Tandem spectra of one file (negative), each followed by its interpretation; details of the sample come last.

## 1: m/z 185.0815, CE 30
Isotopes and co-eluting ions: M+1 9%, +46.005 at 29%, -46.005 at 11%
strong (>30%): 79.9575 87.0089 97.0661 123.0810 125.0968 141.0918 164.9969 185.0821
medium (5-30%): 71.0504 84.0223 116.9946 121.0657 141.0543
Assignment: Composition C9H13O4-; not identified further. Confidence 1.00. It comes off at 1.5 min.
Peak assignments: 71.0504 = C4H7O-; 87.0089 = C3H3O3- (C6H10O lost); 97.0661 = C6H9O- (C3H4O3 lost); 121.0657 = C8H9O- (CH2O2 + H2O lost); 123.0810 = C8H11O- (CH2O3 lost); 141.0543 = C7H9O3- (C2H4O lost); 141.0918 = C8H13O2- (CO2 lost); 185.0821 = C9H13O4- precursor

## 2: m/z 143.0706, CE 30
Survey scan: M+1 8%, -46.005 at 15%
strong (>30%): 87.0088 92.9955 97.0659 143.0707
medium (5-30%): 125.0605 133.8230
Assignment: Composition C7H11O3-; not identified further. Confidence 1.00. It comes off at 1.6 min.
Peak assignments: 87.0088 = C3H3O3- (C4H8 lost); 97.0659 = C6H9O- (CH2O2 lost); 125.0605 = C7H9O2- (H2O lost); 143.0707 = C7H11O3- precursor

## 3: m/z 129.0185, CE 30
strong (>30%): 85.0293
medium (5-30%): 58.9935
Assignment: C5H5O4-; most likely C5H6O4 as [M-H]-. No structure assigned. Confidence 0.96. It comes off at 1.7 min.
Peak assignments: 85.0293 = C4H5O2- (CO2 lost)
Structure candidates for C5H6O4 [M-H]-, most likely first: Itaconic acid, C=C(CC(=O)O)C(=O)O: 12%; other: 88%

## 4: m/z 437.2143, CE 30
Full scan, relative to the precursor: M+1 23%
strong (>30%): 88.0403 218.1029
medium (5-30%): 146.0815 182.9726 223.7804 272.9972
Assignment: Composition C18H33N2O10-; not identified further. Likely class: Organooxygen compounds. Confidence 1.00. It comes off at 2.1 min.
Peak assignments: 88.0403 = C3H6NO2-; 146.0815 = C6H12NO3-; 218.1029 = C9H16NO5-

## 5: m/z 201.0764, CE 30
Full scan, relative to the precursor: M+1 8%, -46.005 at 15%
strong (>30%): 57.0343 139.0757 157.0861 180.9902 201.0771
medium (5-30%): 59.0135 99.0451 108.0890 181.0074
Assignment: Composition C9H13O5-; not identified further. Confidence 1.00. It comes off at 1.6 min.
Peak assignments: 57.0343 = C3H5O-; 59.0135 = C2H3O2-; 99.0451 = C5H7O2-; 139.0757 = C8H11O2- (CH2O3 lost); 157.0861 = C8H13O3- (CO2 lost); 201.0771 = C9H13O5- precursor

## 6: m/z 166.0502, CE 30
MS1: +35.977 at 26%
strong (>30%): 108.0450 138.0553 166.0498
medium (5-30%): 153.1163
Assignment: C8H8NO3-; most likely C8H9NO3 as [M-H]-. No structure assigned. Confidence 0.97. It comes off at 2.2 min.
Peak assignments: 108.0450 = C6H6NO- (C2H2O2 lost); 138.0553 = C7H8NO2- (CO lost); 166.0498 = C8H8NO3- precursor
Structure candidates for C8H9NO3 [M-H]-, most likely first: Pyridoxal, Cc1ncc(CO)c(C=O)c1O: 20%; other: 80%

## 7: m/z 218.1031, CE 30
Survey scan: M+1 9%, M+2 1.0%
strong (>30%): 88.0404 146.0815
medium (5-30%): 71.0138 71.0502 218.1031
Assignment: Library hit: pantothenic acid; C9H17NO5; [M-H]-; CC(C)(CO)C(O)C(=O)NCCC(=O)O. It comes off at 2.2 min.
Peak assignments: 71.0138 = C3H3O2-; 71.0502 = C4H7O- (*C(C)(C)CO); 88.0404 = C3H6NO2-; 146.0815 = C6H12NO3- (*NC(=O)C(O)C(C)(C)CO); 218.1031 = C9H16NO5- precursor

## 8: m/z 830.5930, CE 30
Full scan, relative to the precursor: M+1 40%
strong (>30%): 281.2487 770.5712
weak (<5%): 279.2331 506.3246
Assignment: PC 18:1_18:1, C44H84NO8P, [M+HCOO]-; phosphatidylcholine by its class-specific fragments. It comes off at 1.7 min.
Peak assignments: 281.2487 = C18H33O2-; 506.3246 = C25H49NO7P-; 770.5712 = C43H81NO8P- (C2H4O2 lost)

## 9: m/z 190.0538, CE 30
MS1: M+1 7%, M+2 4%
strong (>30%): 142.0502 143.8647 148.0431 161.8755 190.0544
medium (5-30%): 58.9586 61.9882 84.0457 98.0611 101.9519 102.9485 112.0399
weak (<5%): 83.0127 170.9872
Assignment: Composition C7H12NO3S-; not identified further. Likely class: Carboxylic acids and derivatives. Confidence 1.00. It comes off at 2.1 min.
Peak assignments: 83.0127 = C4H3O2-; 84.0457 = C4H6NO-; 98.0611 = C5H8NO- (C2H4O2S lost); 112.0399 = C5H6NO2- (C2H6OS lost); 142.0502 = C6H8NO3- (CH4S lost); 148.0431 = C5H10NO2S- (C2H2O lost); 190.0544 = C7H12NO3S- precursor

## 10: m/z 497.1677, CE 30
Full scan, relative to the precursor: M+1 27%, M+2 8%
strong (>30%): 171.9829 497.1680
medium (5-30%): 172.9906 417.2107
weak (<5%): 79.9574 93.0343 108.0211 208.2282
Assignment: C24H33O7S2-; most likely C24H34O7S2 as [M-H]-. No structure assigned. Likely class: Benzene and substituted derivatives. Confidence 0.96. It comes off at 1.5 min.
Peak assignments: 93.0343 = C6H5O-; 172.9906 = C6H5O4S-; 417.2107 = C24H33O4S- (SO3 lost); 497.1680 = C24H33O7S2- precursor
Structure candidates for C24H34O7S2 [M-H]-, most likely first: 4-dodecyl-2-(4-sulfophenoxy)benzenesulfonic acid, CCCCCCCCCCCCc1ccc(S(=O)(=O)O)c(Oc2ccc(S(=O)(=O)O)cc2)c1: 22%; 2-dodecyl-4-(4-sulfophenoxy)benzenesulfonic acid, CCCCCCCCCCCCc1cc(Oc2ccc(S(=O)(=O)O)cc2)ccc1S(=O)(=O)O: 7%; 2-dodecyl-6-(4-sulfophenoxy)benzenesulfonic acid, CCCCCCCCCCCCc1cccc(Oc2ccc(S(=O)(=O)O)cc2)c1S(=O)(=O)O: 7%; 2-dodecyl-3-(2-sulfophenoxy)benzenesulfonic acid, CCCCCCCCCCCCc1c(Oc2ccccc2S(=O)(=O)O)cccc1S(=O)(=O)O: 5%; 5-dodecyl-2-(4-sulfophenoxy)benzenesulfonic acid, CCCCCCCCCCCCc1ccc(Oc2ccc(S(=O)(=O)O)cc2)c(S(=O)(=O)O)c1: 4%; other: 55%

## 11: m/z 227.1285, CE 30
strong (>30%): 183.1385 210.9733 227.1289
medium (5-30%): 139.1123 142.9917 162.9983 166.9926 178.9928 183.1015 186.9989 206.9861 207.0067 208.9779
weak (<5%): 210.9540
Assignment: C12H19O4-; most likely C12H20O4 as [M-H]-. No structure assigned. Confidence 0.99. It comes off at 1.4 min.
Peak assignments: 139.1123 = C9H15O- (C3H4O3 lost); 183.1015 = C10H15O3- (C2H4O lost); 183.1385 = C11H19O2- (CO2 lost); 227.1289 = C12H19O4- precursor
Structure candidates for C12H20O4 [M-H]-, most likely first: 5-Heptyltetrahydro-2-oxo-3-furancarboxylic acid, CCCCCCCC1CC(C(=O)O)C(=O)O1: 5%; CCCCCCC1C(=O)OC(C)C1C(=O)O (in silico): 5%; other: 90%

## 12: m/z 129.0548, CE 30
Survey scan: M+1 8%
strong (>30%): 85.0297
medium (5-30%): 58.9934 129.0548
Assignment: C6H9O3-; most likely C6H10O3 as [M-H]-. No structure assigned. Confidence 0.96. It comes off at 1.8 min.
Peak assignments: 85.0297 = C4H5O2- (C2H4O lost); 129.0548 = C6H9O3- precursor

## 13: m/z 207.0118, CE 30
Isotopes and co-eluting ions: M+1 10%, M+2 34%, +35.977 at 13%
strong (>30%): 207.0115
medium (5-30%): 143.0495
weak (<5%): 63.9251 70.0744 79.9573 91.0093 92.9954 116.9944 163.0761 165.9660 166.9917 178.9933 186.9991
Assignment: C10H7O3S-; most likely C10H8O3S as [M-H]-. No structure assigned. Likely class: Naphthalenes. Confidence 0.99. It comes off at 1.5 min.
Peak assignments: 143.0495 = C10H7O- (O2S lost); 207.0115 = C10H7O3S- precursor
Structure candidates for C10H8O3S [M-H]-, most likely first: 2-Naphthalenesulfonic acid, O=S(=O)(O)c1ccc2ccccc2c1: 47%; 1-naphthalenesulfonate, O=S(=O)(O)c1cccc2ccccc12: 33%; other: 20%

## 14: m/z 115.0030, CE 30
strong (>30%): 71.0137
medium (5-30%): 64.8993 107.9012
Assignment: C4H3O4-; most likely C4H4O4 as [M-H]-. No structure assigned. Confidence 0.92. It comes off at 1.8 min.
Peak assignments: 71.0137 = C3H3O2- (CO2 lost)
Structure candidates for C4H4O4 [M-H]-, most likely first: Fumaric acid, O=C(O)C=CC(=O)O: 38%; 2-methyl-3-oxooxirane-2-carboxylic acid, CC1(C(=O)O)OC1=O: 4%; 3-hydroxy-4-oxobut-2-enoic acid, O=CC(O)=CC(=O)O: 3%; other: 55%

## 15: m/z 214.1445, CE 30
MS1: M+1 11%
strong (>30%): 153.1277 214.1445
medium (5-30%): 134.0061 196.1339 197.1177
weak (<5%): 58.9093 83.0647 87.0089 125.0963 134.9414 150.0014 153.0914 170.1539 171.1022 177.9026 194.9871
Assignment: C11H20NO3-; most likely C11H21NO3 as [M-H]-. No structure assigned. Confidence 0.97. It comes off at 1.4 min.
Peak assignments: 87.0089 = C3H3O3-; 125.0963 = C8H13O- (C3H7NO2 lost); 153.0914 = C9H13O2- (C2H7NO lost); 153.1277 = C10H17O- (CH3NO2 lost); 170.1539 = C10H20NO- (CO2 lost); 171.1022 = C9H15O3- (C2H5N lost); 196.1339 = C11H18NO2- (H2O lost); 197.1177 = C11H17O3- (NH3 lost); 214.1445 = C11H20NO3- precursor
Structure candidates for C11H21NO3 [M-H]-, most likely first: 11-amino-11-oxoundecanoic acid, NC(=O)CCCCCCCCCC(=O)O (in silico): 17%; other: 83%

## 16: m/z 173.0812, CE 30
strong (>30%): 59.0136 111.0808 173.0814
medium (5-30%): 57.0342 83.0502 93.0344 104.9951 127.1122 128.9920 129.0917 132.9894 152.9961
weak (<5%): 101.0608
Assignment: Composition C8H13O4-; not identified further. Likely class: Fatty Acyls. Confidence 1.00. It comes off at 1.4 min.
Peak assignments: 57.0342 = C3H5O-; 59.0136 = C2H3O2-; 83.0502 = C5H7O- (C3H6O3 lost); 93.0344 = C6H5O- (C2H8O3 lost); 101.0608 = C5H9O2- (C3H4O2 lost); 111.0808 = C7H11O- (CH2O3 lost); 129.0917 = C7H13O2- (CO2 lost); 173.0814 = C8H13O4- precursor

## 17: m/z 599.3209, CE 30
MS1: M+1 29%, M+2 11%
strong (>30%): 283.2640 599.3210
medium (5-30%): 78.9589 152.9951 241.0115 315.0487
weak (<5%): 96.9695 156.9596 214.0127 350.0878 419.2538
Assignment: LPI 18:0, C27H53O12P, [M-H]-; lysophosphatidylinositol by its class-specific fragments. It comes off at 1.5 min.
Peak assignments: 78.9589 = O3P-; 96.9695 = H2O4P-; 152.9951 = C3H6O5P-; 283.2640 = C18H35O2-; 419.2538 = C21H40O6P-; 599.3210 = C27H52O12P- precursor

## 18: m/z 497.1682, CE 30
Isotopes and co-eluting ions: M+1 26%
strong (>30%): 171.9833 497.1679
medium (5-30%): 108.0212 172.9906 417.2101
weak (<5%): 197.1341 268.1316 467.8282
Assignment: C24H33O7S2-; most likely C24H34O7S2 as [M-H]-. No structure assigned. Likely class: Benzene and substituted derivatives. Confidence 0.98. It comes off at 2.0 min.
Peak assignments: 172.9906 = C6H5O4S-; 197.1341 = C15H17-; 417.2101 = C24H33O4S- (SO3 lost); 497.1679 = C24H33O7S2- precursor
Structure candidates for C24H34O7S2 [M-H]-, most likely first: 4-dodecyl-2-(4-sulfophenoxy)benzenesulfonic acid, CCCCCCCCCCCCc1ccc(S(=O)(=O)O)c(Oc2ccc(S(=O)(=O)O)cc2)c1: 9%; 2-dodecyl-4-(4-sulfophenoxy)benzenesulfonic acid, CCCCCCCCCCCCc1cc(Oc2ccc(S(=O)(=O)O)cc2)ccc1S(=O)(=O)O: 4%; other: 87%

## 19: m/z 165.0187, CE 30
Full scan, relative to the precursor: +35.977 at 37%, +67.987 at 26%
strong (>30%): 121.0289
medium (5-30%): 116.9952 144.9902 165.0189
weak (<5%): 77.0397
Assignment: C8H5O4-; most likely C8H6O4 as [M-H]-. No structure assigned. Confidence 0.91. It comes off at 2.0 min.
Peak assignments: 77.0397 = C6H5- (C2O4 lost); 121.0289 = C7H5O2- (CO2 lost); 165.0189 = C8H5O4- precursor
Structure candidates for C8H6O4 [M-H]-, most likely first: Terephthalic acid, O=C(O)c1ccc(C(=O)O)cc1: 28%; other: 72%

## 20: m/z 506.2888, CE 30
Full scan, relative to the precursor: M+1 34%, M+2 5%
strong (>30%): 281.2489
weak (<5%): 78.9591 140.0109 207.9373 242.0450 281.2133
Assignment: C24H45NO8P-; most likely C24H46NO8P as [M-H]-. No structure assigned. Likely class: Glycerophospholipids. Confidence 0.97. It comes off at 1.5 min.
Peak assignments: 78.9591 = O3P-; 140.0109 = C2H7NO4P-; 281.2489 = C18H33O2-
Structure candidates for C24H46NO8P [M-H]-, most likely first: CCCCCCCCC=CCCCCCCCC(=O)OCC(COP(=O)(O)OCCN)OC=O (in silico): 15%; CCCCCCCCC=CCCCCCCCC(=O)OC(COC=O)COP(=O)(O)OCCN (in silico): 8%; other: 77%

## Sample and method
MS platform: Thermo Q Exactive HF hybrid Orbitrap
Run details: run type: pooled QC; chromatography: HILIC; XBridge BEH Amide (100 x 2.1mm,2.5um); material: HEK cells
Data set: Photoaffinity ligand of Cystic Fibrosis corrector VX-445 identifies SCCPDH as an off-target
Repository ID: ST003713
